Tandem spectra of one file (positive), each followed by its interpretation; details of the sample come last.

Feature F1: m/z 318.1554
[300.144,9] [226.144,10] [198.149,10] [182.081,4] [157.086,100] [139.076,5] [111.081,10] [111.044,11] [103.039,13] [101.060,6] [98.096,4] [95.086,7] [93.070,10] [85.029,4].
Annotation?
Fragments: 157.086 C8H13O3+, 111.044 C6H7O2+, 103.039 C4H7O3+. Ion C14H24NO7+, likely [M+H]+ of C14H23NO7; structure open. tR 8.1 min.

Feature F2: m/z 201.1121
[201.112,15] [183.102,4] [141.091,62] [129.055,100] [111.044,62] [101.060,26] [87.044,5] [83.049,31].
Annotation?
The ion is C10H17O4+. tR 8.1 min.

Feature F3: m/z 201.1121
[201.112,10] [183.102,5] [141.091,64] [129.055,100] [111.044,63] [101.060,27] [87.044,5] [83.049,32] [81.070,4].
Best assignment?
Fragment formulas: 141.091 C8H13O2+, 129.055 C6H9O3+, 111.044 C6H7O2+. The ion is C10H17O4+. tR 8.0 min.

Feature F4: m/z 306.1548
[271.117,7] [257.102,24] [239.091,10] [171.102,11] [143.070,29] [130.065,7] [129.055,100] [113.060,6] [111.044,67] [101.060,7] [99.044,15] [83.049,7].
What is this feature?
Ion C13H24NO7+, likely [M+NH4]+ of C13H20O7; structure open. tR 8.1 min.

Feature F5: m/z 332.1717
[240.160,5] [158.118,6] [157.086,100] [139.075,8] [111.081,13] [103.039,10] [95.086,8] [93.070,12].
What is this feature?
The ion is C15H26NO7+. tR 8.1 min.

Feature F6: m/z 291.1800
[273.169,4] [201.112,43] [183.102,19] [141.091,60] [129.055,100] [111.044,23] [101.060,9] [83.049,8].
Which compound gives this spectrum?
Ion C14H27O6+, likely [M+H]+ of C14H26O6; structure open. tR 8.1 min.

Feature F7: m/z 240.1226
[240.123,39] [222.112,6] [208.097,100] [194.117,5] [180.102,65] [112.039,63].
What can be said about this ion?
Tentative composition C12H18NO4+. tR 8.1 min.

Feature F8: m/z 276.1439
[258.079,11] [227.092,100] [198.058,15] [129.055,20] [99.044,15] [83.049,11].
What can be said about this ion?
Main product ions: 227.092 C11H15O5+, 129.055 C6H9O3+, 99.044 C5H7O2+, 83.049 C5H7O+. Ion C12H22NO6+, likely [M+NH4]+ of C12H18O6; structure open. tR 8.1 min.

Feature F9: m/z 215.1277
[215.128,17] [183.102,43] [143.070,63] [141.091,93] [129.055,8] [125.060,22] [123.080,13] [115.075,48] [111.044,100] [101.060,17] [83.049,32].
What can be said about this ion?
The ion is C11H19O4+. tR 8.0 min.

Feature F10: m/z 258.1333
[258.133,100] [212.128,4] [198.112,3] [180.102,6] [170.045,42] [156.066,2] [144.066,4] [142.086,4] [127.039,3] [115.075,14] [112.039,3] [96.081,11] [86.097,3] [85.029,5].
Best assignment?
The ion is C12H20NO5+. tR 8.1 min.

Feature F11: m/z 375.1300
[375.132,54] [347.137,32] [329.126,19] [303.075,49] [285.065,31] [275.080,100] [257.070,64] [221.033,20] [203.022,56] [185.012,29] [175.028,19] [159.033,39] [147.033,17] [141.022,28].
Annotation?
Unknown. tR 8.1 min.

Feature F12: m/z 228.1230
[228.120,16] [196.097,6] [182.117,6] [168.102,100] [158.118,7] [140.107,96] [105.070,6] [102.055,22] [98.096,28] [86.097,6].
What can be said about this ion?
Fragments: 168.102 C9H14NO2+, 140.107 C8H14NO+, 102.055 C4H8NO2+, 98.096 C6H12N+. The ion is C11H18NO4+. Class: Carboxylic acids and derivatives. tR 8.0 min.

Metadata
Organism or sample type: Serratia plymuthica
Instrument: Q-Exactive
Preparation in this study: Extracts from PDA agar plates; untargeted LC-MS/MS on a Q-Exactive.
Treatment: monoculture
Medium: PDA agar
Study: Fusarium - Serratia Interaction
